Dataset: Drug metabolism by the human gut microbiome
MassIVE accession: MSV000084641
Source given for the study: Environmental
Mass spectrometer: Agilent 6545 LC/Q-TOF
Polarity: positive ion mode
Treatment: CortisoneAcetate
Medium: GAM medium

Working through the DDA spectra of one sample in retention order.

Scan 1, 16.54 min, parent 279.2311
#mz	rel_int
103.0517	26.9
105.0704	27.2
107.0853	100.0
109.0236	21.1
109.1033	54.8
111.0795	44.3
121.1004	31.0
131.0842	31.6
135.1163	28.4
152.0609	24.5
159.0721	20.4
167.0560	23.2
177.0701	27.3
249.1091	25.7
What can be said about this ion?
C18H31O2+; most likely C18H30O2 as [M+H]+. No structure assigned.
Annotated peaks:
  105.0704 C8H9+ (loss of C10H22O2)
  107.0853 C8H11+ (loss of C10H20O2)
  111.0795 C7H11O+ (loss of C11H20O)
  121.1004 C9H13+ (loss of C9H18O2)
  131.0842 C10H11+ (loss of C8H20O2)
  135.1163 C10H15+ (loss of C8H16O2)

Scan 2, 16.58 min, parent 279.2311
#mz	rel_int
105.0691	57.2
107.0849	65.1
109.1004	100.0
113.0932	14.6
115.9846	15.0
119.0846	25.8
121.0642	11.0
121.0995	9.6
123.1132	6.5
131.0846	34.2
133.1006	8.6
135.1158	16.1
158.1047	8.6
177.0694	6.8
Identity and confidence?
Composition C18H31O2+; not identified further.
Annotated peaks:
  105.0691 C8H9+ (loss of C10H22O2)
  107.0849 C8H11+ (loss of C10H20O2)
  109.1004 C8H13+ (loss of C10H18O2)
  119.0846 C9H11+ (loss of C9H20O2)
  121.0642 C8H9O+ (loss of C10H22O)
  121.0995 C9H13+ (loss of C9H18O2)
  131.0846 C10H11+ (loss of C8H20O2)
  133.1006 C10H13+ (loss of C8H18O2)
  135.1158 C10H15+ (loss of C8H16O2)

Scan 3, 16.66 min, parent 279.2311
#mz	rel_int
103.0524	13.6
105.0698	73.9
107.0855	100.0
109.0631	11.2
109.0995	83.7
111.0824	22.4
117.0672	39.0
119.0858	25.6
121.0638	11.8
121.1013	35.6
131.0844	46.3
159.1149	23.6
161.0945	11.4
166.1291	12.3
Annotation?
Composition C18H31O2+; not identified further.
Annotated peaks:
  105.0698 C8H9+ (loss of C10H22O2)
  107.0855 C8H11+ (loss of C10H20O2)
  109.0631 C7H9O+ (loss of C11H22O)
  109.0995 C8H13+ (loss of C10H18O2)
  119.0858 C9H11+ (loss of C9H20O2)
  121.0638 C8H9O+ (loss of C10H22O)
  121.1013 C9H13+ (loss of C9H18O2)
  131.0844 C10H11+ (loss of C8H20O2)

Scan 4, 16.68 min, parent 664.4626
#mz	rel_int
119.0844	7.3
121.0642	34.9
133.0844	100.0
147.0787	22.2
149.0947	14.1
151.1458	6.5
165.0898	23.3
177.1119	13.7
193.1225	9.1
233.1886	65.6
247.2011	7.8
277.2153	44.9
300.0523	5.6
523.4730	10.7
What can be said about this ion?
C34H66NO11+; most likely C34H62O11 as [M+NH4]+. No structure assigned.
Ranked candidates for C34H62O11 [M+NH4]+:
  Oxtoxynol-10, CC(C)(C)CC(C)(C)c1ccc(OCCOCCOCCOCCOCCOCCOCCOCCOCCOCCO)cc1 47%
  CCCCCCCCc1ccc(OCCOCCOCCOCCOCCOCCOCCOCCOCCOCCO)cc1 9%
  CCCCCC(C)(C)c1ccc(OCCOCCOCCOCCOCCOCCOCCOCCOCCOCCO)cc1 3%
  other 41%
Annotated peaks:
  119.0844 C9H11+
  121.0642 C8H9O+
  133.0844 C6H13O3+
  147.0787 C10H11O+
  149.0947 C10H13O+
  165.0898 C10H13O2+
  177.1119 C8H17O4+
  193.1225 C12H17O2+
  233.1886 C16H25O+
  277.2153 C18H29O2+
  300.0523 C8H14NO11+
  523.4730 C33H63O4+ (loss of CH3NO7)

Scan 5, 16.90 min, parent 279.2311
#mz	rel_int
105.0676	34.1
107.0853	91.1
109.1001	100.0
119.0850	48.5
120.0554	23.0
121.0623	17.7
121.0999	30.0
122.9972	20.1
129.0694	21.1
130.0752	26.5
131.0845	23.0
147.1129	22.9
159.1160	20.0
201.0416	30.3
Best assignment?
Composition C18H31O2+; not identified further.
Annotated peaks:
  107.0853 C8H11+ (loss of C10H20O2)
  109.1001 C8H13+ (loss of C10H18O2)
  119.0850 C9H11+ (loss of C9H20O2)
  120.0554 C8H8O+•
  121.0999 C9H13+ (loss of C9H18O2)
  129.0694 C10H9+ (loss of C8H22O2)
  131.0845 C10H11+ (loss of C8H20O2)

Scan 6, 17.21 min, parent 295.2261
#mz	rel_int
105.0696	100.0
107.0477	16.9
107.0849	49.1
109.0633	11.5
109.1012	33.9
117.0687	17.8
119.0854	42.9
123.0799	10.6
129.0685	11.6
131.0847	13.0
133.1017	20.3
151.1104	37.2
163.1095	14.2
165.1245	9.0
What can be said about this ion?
C18H31O3+; most likely C18H30O3 as [M+H]+. No structure assigned.
Annotated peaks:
  105.0696 C8H9+ (loss of C10H22O3)
  107.0477 C7H7O+ (loss of C11H24O2)
  107.0849 C8H11+ (loss of C10H20O3)
  109.0633 C7H9O+ (loss of C11H22O2)
  109.1012 C8H13+ (loss of C10H18O3)
  117.0687 C9H9+ (loss of C9H22O3)
  119.0854 C9H11+ (loss of C9H20O3)
  123.0799 C8H11O+ (loss of C10H20O2)
  129.0685 C10H9+ (loss of C8H22O3)
  131.0847 C10H11+ (loss of C8H20O3)
  151.1104 C10H15O+ (loss of C8H16O2)

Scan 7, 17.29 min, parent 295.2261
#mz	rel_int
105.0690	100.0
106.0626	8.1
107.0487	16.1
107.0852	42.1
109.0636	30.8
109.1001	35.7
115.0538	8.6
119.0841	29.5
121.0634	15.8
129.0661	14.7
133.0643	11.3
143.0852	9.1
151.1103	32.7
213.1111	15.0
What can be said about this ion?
C18H31O3+; most likely C18H30O3 as [M+H]+. No structure assigned.
Annotated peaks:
  105.0690 C8H9+ (loss of C10H22O3)
  107.0487 C7H7O+ (loss of C11H24O2)
  107.0852 C8H11+ (loss of C10H20O3)
  109.0636 C7H9O+ (loss of C11H22O2)
  109.1001 C8H13+ (loss of C10H18O3)
  115.0538 C9H7+ (loss of C9H24O3)
  119.0841 C9H11+ (loss of C9H20O3)
  121.0634 C8H9O+ (loss of C10H22O2)
  133.0643 C9H9O+ (loss of C9H22O2)
  143.0852 C11H11+ (loss of C7H20O3)
  151.1103 C10H15O+ (loss of C8H16O2)

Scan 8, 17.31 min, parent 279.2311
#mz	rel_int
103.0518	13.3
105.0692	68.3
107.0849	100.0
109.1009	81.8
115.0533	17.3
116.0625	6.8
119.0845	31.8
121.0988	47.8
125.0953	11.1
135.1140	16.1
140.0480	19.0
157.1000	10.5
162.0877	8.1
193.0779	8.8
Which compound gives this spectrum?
Composition C18H31O2+; not identified further.
Annotated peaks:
  105.0692 C8H9+ (loss of C10H22O2)
  107.0849 C8H11+ (loss of C10H20O2)
  109.1009 C8H13+ (loss of C10H18O2)
  115.0533 C9H7+ (loss of C9H24O2)
  119.0845 C9H11+ (loss of C9H20O2)
  125.0953 C8H13O+ (loss of C10H18O)

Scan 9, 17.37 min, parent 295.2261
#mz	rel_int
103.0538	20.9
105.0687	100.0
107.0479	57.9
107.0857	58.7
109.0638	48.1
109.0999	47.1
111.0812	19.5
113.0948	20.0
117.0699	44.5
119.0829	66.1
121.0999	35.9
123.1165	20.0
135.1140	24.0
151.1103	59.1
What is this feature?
C18H31O3+; most likely C18H30O3 as [M+H]+. No structure assigned.
Annotated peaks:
  103.0538 C8H7+ (loss of C10H24O3)
  105.0687 C8H9+ (loss of C10H22O3)
  107.0479 C7H7O+ (loss of C11H24O2)
  107.0857 C8H11+ (loss of C10H20O3)
  109.0638 C7H9O+ (loss of C11H22O2)
  109.0999 C8H13+ (loss of C10H18O3)
  113.0948 C7H13O+ (loss of C11H18O2)
  117.0699 C9H9+ (loss of C9H22O3)
  121.0999 C9H13+ (loss of C9H18O3)
  123.1165 C9H15+ (loss of C9H16O3)
  151.1103 C10H15O+ (loss of C8H16O2)

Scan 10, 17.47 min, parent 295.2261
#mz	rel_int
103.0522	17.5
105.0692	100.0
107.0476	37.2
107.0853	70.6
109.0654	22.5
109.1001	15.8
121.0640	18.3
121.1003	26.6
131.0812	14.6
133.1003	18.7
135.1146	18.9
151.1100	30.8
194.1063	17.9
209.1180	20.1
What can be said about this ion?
C18H31O3+; most likely C18H30O3 as [M+H]+. No structure assigned.
Annotated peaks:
  105.0692 C8H9+ (loss of C10H22O3)
  107.0476 C7H7O+ (loss of C11H24O2)
  107.0853 C8H11+ (loss of C10H20O3)
  109.0654 C7H9O+ (loss of C11H22O2)
  109.1001 C8H13+ (loss of C10H18O3)
  121.0640 C8H9O+ (loss of C10H22O2)
  121.1003 C9H13+ (loss of C9H18O3)
  133.1003 C10H13+ (loss of C8H18O3)
  151.1100 C10H15O+ (loss of C8H16O2)

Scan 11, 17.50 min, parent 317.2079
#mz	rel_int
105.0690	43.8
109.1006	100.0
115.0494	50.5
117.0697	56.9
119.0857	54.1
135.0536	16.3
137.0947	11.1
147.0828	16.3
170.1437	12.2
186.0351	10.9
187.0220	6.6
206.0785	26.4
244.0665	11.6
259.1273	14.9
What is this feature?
C18H30NaO3+; most likely C18H30O3 as [M+Na]+. No structure assigned. Another ion of the same compound would help confirm this.
Annotated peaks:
  105.0690 C8H9+
  109.1006 C8H13+
  117.0697 C9H9+
  119.0857 C9H11+ (loss of C9H19NaO3)
  137.0947 C9H13O+ (loss of C9H17NaO2)
  259.1273 C14H20NaO3+ (loss of C4H10)

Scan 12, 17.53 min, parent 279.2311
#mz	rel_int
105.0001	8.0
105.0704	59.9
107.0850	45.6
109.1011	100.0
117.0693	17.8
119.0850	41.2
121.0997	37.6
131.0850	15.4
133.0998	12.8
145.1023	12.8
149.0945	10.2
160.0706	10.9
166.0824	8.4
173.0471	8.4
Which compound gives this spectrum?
Composition C18H31O2+; not identified further.
Annotated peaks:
  105.0704 C8H9+ (loss of C10H22O2)
  107.0850 C8H11+ (loss of C10H20O2)
  109.1011 C8H13+ (loss of C10H18O2)
  117.0693 C9H9+ (loss of C9H22O2)
  119.0850 C9H11+ (loss of C9H20O2)
  121.0997 C9H13+ (loss of C9H18O2)
  131.0850 C10H11+ (loss of C8H20O2)
  133.0998 C10H13+ (loss of C8H18O2)
  149.0945 C10H13O+ (loss of C8H18O)

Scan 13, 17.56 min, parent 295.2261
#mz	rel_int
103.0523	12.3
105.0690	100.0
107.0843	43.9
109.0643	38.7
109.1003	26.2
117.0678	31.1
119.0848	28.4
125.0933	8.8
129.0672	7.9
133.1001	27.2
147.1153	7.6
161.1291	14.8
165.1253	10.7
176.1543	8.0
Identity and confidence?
C18H31O3+; most likely C18H30O3 as [M+H]+. No structure assigned.
Annotated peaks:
  105.0690 C8H9+ (loss of C10H22O3)
  107.0843 C8H11+ (loss of C10H20O3)
  109.0643 C7H9O+ (loss of C11H22O2)
  109.1003 C8H13+ (loss of C10H18O3)
  119.0848 C9H11+ (loss of C9H20O3)
  133.1001 C10H13+ (loss of C8H18O3)
  147.1153 C11H15+ (loss of C7H16O3)

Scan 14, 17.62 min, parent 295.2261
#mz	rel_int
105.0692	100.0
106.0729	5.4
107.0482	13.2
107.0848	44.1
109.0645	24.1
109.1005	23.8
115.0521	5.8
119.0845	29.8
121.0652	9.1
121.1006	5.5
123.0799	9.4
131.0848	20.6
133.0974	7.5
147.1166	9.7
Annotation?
Composition C18H31O3+; not identified further.
Annotated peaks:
  105.0692 C8H9+ (loss of C10H22O3)
  107.0482 C7H7O+ (loss of C11H24O2)
  107.0848 C8H11+ (loss of C10H20O3)
  109.0645 C7H9O+ (loss of C11H22O2)
  109.1005 C8H13+ (loss of C10H18O3)
  119.0845 C9H11+ (loss of C9H20O3)
  121.0652 C8H9O+ (loss of C10H22O2)
  121.1006 C9H13+ (loss of C9H18O3)
  123.0799 C8H11O+ (loss of C10H20O2)
  131.0848 C10H11+ (loss of C8H20O3)
  147.1166 C11H15+ (loss of C7H16O3)

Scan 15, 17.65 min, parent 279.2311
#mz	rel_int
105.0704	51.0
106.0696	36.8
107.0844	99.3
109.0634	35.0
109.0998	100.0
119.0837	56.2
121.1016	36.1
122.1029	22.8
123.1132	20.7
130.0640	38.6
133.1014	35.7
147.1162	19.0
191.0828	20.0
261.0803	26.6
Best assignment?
Composition C18H31O2+; not identified further.
Annotated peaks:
  105.0704 C8H9+ (loss of C10H22O2)
  107.0844 C8H11+ (loss of C10H20O2)
  109.0634 C7H9O+ (loss of C11H22O)
  109.0998 C8H13+ (loss of C10H18O2)
  119.0837 C9H11+ (loss of C9H20O2)
  121.1016 C9H13+ (loss of C9H18O2)
  133.1014 C10H13+ (loss of C8H18O2)
  147.1162 C11H15+ (loss of C7H16O2)

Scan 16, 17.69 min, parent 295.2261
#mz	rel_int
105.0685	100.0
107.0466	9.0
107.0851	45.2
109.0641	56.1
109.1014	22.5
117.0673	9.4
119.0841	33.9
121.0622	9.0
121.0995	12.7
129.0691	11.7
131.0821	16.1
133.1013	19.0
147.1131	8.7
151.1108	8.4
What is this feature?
C18H31O3+; most likely C18H30O3 as [M+H]+. No structure assigned.
Annotated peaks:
  105.0685 C8H9+ (loss of C10H22O3)
  107.0851 C8H11+ (loss of C10H20O3)
  109.0641 C7H9O+ (loss of C11H22O2)
  109.1014 C8H13+ (loss of C10H18O3)
  119.0841 C9H11+ (loss of C9H20O3)
  121.0995 C9H13+ (loss of C9H18O3)
  129.0691 C10H9+ (loss of C8H22O3)
  133.1013 C10H13+ (loss of C8H18O3)
  151.1108 C10H15O+ (loss of C8H16O2)

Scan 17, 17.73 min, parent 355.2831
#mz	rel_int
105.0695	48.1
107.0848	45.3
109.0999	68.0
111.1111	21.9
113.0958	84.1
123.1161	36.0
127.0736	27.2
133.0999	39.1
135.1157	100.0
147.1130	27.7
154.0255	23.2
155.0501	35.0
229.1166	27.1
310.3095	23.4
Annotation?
Composition C21H39O4+; not identified further.
Annotated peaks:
  105.0695 C8H9+
  107.0848 C8H11+
  109.0999 C8H13+
  113.0958 C7H13O+
  123.1161 C9H15+
  127.0736 C7H11O2+
  133.0999 C10H13+
  135.1157 C10H15+

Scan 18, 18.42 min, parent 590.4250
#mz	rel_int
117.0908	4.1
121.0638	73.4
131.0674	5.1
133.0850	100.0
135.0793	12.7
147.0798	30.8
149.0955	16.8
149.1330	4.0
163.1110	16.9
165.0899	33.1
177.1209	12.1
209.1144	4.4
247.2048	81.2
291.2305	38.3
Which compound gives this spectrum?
C31H60NO9+; most likely C31H56O9 as [M+NH4]+. No structure assigned.
Ranked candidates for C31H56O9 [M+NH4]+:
  CCCCCCCCCc1ccc(OCCOCCOCCOCCOCCOCCOCCOCCO)cc1 48%
  CCC(C)CCC(CC)c1ccc(OCCOCCOCCOCCOCCOCCOCCOCCO)cc1 4%
  CCCCCCC(C)(C)c1ccc(OCCOCCOCCOCCOCCOCCOCCOCCO)cc1 4%
  CCCCC(CCCC)c1ccc(OCCOCCOCCOCCOCCOCCOCCOCCO)cc1 3%
  other 41%
Annotated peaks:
  117.0908 C6H13O2+
  121.0638 C8H9O+
  135.0793 C9H11O+
  147.0798 C10H11O+
  149.0955 C10H13O+
  163.1110 C11H15O+
  165.0899 C10H13O2+
  247.2048 C17H27O+
  291.2305 C19H31O2+

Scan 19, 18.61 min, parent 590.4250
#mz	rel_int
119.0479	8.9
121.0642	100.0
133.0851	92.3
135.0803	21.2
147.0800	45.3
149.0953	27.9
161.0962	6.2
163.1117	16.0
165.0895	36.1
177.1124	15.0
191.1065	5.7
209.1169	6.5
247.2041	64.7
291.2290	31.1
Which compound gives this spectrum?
C31H60NO9+; most likely C31H56O9 as [M+NH4]+. No structure assigned.
Ranked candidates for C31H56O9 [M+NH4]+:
  CCCCCCCCCc1ccc(OCCOCCOCCOCCOCCOCCOCCOCCO)cc1 48%
  CCC(C)CCC(CC)c1ccc(OCCOCCOCCOCCOCCOCCOCCOCCO)cc1 4%
  CCCCCCC(C)(C)c1ccc(OCCOCCOCCOCCOCCOCCOCCOCCO)cc1 4%
  CCCCC(CCCC)c1ccc(OCCOCCOCCOCCOCCOCCOCCOCCO)cc1 3%
  other 41%
Annotated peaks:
  119.0479 C8H7O+
  121.0642 C8H9O+
  135.0803 C9H11O+
  147.0800 C10H11O+
  149.0953 C10H13O+
  161.0962 C11H13O+
  163.1117 C11H15O+
  165.0895 C10H13O2+
  191.1065 C12H15O2+
  209.1169 C12H17O3+
  247.2041 C17H27O+
  291.2290 C19H31O2+

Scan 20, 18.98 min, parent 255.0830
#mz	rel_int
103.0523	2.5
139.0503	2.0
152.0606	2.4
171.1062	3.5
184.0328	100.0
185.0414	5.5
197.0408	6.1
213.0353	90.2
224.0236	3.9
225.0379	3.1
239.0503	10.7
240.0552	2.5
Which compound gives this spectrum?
C16H15OS+; most likely C16H14OS as [M+H]+. No structure assigned. Likely class: Benzothiophenes.
Ranked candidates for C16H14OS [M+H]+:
  2-Isopropylthioxanthone, CC(C)c1ccc2sc3ccccc3c(=O)c2c1 39%
  other 61%
Annotated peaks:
  184.0328 C12H8S+•
  185.0414 C12H9S+ (loss of C4H6O)
  197.0408 C13H9S+ (loss of C3H6O)
  213.0353 C13H9OS+ (loss of C3H6)
  239.0503 C15H11OS+ (loss of CH4)

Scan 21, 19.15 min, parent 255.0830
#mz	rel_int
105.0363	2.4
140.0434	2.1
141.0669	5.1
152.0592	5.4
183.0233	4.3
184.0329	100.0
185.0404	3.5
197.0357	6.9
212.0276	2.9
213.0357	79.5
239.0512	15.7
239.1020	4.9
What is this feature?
C16H15OS+; most likely C16H14OS as [M+H]+. No structure assigned. Likely class: Benzothiophenes.
Ranked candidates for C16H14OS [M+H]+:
  2-Isopropylthioxanthone, CC(C)c1ccc2sc3ccccc3c(=O)c2c1 39%
  other 61%
Annotated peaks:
  184.0329 C12H8S+•
  213.0357 C13H9OS+ (loss of C3H6)
  239.0512 C15H11OS+ (loss of CH4)

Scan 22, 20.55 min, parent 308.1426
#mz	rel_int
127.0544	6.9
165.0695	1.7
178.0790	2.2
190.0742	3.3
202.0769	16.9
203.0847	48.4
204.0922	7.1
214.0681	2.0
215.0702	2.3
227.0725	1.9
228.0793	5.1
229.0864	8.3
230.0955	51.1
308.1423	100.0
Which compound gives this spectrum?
C23H18N+; most likely C23H17N as [M+H]+. No structure assigned. Likely class: Pyridines and derivatives.
Annotated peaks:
  127.0544 C10H7+ (loss of C13H11N)
  202.0769 C16H10+•
  203.0847 C16H11+ (loss of C7H7N)
  204.0922 C16H12+•
  228.0793 C17H10N+ (loss of C6H8)
  229.0864 C17H11N+•
  230.0955 C17H12N+ (loss of C6H6)
  308.1423 C23H18N+ precursor

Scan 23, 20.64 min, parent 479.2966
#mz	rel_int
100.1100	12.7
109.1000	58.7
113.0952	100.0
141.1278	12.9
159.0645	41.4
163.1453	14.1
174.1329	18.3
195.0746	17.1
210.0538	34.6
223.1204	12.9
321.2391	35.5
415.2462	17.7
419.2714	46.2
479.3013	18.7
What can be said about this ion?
C25H44NaO7+; most likely C25H44O7 as [M+Na]+. No structure assigned. Another ion of the same compound would help confirm this.
Annotated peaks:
  109.1000 C8H13+
  113.0952 C7H13O+
  141.1278 C9H17O+
  159.0645 C7H11O4+
  419.2714 C23H40NaO5+ (loss of C2H4O2)

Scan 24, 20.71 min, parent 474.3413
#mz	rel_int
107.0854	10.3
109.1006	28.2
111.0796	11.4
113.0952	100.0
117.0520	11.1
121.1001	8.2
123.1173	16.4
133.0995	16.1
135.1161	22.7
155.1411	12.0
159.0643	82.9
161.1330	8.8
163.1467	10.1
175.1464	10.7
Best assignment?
C25H48NO7+; most likely C25H44O7 as [M+NH4]+. No structure assigned.
Annotated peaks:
  107.0854 C8H11+
  109.1006 C8H13+
  111.0796 C7H11O+
  113.0952 C7H13O+
  121.1001 C9H13+
  123.1173 C9H15+
  133.0995 C10H13+
  135.1161 C10H15+
  155.1411 C10H19O+
  159.0643 C7H11O4+
  163.1467 C12H19+
  175.1464 C13H19+

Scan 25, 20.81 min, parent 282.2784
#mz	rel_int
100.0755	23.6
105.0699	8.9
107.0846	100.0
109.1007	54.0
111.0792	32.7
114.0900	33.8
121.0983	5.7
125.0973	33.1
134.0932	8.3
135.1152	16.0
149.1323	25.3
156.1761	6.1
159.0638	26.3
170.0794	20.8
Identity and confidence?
Composition C18H36NO+; not identified further.
Annotated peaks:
  100.0755 C5H10NO+ (loss of C13H26)
  105.0699 C8H9+ (loss of C10H27NO)
  107.0846 C8H11+ (loss of C10H25NO)
  109.1007 C8H13+ (loss of C10H23NO)
  111.0792 C7H11O+ (loss of C11H25N)
  114.0900 C6H12NO+ (loss of C12H24)
  135.1152 C10H15+ (loss of C8H21NO)
  149.1323 C11H17+ (loss of C7H19NO)

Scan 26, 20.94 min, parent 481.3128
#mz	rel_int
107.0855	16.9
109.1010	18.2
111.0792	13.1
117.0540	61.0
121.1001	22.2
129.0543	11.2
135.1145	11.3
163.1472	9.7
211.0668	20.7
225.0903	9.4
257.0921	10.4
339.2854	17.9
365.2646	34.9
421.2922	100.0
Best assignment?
C25H46NaO7+; most likely C25H46O7 as [M+Na]+. No structure assigned. Another ion of the same compound would help confirm this.
Annotated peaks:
  107.0855 C8H11+
  109.1010 C8H13+
  111.0792 C7H11O+
  117.0540 C5H9O3+
  121.1001 C9H13+
  129.0543 C6H9O3+
  163.1472 C12H19+

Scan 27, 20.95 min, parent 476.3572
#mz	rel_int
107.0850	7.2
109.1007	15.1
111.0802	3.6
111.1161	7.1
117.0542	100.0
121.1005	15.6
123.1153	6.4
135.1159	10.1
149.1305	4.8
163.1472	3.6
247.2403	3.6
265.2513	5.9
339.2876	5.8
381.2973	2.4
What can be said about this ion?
C25H50NO7+; most likely C25H46O7 as [M+NH4]+. No structure assigned.
Annotated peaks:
  107.0850 C8H11+
  109.1007 C8H13+
  111.1161 C8H15+
  117.0542 C5H9O3+
  121.1005 C9H13+
  123.1153 C9H15+
  135.1159 C10H15+
  265.2513 C18H33O+
  339.2876 C21H39O3+ (loss of C4H11NO4)

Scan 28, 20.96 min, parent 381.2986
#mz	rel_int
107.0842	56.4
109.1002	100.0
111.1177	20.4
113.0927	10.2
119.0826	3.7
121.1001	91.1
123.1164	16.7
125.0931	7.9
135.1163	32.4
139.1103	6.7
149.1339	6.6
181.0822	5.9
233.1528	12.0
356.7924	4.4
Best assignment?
Composition C23H41O4+; not identified further.
Annotated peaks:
  107.0842 C8H11+
  109.1002 C8H13+
  121.1001 C9H13+
  123.1164 C9H15+
  135.1163 C10H15+
  139.1103 C9H15O+

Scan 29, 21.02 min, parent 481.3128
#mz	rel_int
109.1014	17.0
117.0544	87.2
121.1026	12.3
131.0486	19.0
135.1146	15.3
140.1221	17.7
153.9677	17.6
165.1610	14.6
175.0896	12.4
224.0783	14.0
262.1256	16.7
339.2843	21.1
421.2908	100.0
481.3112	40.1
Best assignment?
C25H46NaO7+; most likely C25H46O7 as [M+Na]+. No structure assigned. Another ion of the same compound would help confirm this.
Annotated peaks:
  109.1014 C8H13+
  117.0544 C5H9O3+
  131.0486 C9H7O+
  339.2843 C19H40NaO3+ (loss of C6H6O4)
  421.2908 C23H42NaO5+ (loss of C2H4O2)
  481.3112 C25H46NaO7+ precursor

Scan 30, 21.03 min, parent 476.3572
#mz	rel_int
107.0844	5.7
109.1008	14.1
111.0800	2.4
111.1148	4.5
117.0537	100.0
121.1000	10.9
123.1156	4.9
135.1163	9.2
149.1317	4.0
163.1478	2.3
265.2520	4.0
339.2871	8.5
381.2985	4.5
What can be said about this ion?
C25H50NO7+; most likely C25H46O7 as [M+NH4]+. No structure assigned.
Annotated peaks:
  107.0844 C8H11+
  109.1008 C8H13+
  117.0537 C5H9O3+
  121.1000 C9H13+
  123.1156 C9H15+
  135.1163 C10H15+
  265.2520 C18H33O+
  339.2871 C21H39O3+ (loss of C4H11NO4)
  381.2985 C23H41O4+ (loss of C2H9NO3)

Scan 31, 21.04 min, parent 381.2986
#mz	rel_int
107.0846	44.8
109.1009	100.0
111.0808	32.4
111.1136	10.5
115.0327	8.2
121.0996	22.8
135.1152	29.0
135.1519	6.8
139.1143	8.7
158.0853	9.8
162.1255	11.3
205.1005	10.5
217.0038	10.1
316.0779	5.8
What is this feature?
Composition C23H41O4+; not identified further.
Annotated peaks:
  107.0846 C8H11+
  109.1009 C8H13+
  111.0808 C7H11O+
  121.0996 C9H13+
  135.1152 C10H15+

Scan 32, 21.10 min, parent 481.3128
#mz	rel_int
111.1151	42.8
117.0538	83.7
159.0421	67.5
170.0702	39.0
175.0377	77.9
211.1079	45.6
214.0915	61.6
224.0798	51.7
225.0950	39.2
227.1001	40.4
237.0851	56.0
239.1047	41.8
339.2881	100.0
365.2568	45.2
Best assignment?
C25H46NaO7+; most likely C25H46O7 as [M+Na]+. No structure assigned. Another ion of the same compound would help confirm this.
Annotated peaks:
  111.1151 C8H15+
  117.0538 C5H9O3+
  159.0421 C10H7O2+
  175.0377 C10H7O3+
  225.0950 C8H17O7+
  339.2881 C21H39O3+ (loss of C4H7NaO4)

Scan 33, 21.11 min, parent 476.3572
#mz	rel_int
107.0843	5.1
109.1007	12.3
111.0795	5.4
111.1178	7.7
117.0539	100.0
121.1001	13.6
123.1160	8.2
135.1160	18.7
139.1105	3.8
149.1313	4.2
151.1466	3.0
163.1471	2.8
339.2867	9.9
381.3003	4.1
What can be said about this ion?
C25H50NO7+; most likely C25H46O7 as [M+NH4]+. No structure assigned.
Annotated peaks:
  107.0843 C8H11+
  109.1007 C8H13+
  111.0795 C7H11O+
  117.0539 C5H9O3+
  121.1001 C9H13+
  123.1160 C9H15+
  135.1160 C10H15+
  149.1313 C11H17+
  339.2867 C21H39O3+ (loss of C4H11NO4)
  381.3003 C23H41O4+ (loss of C2H9NO3)
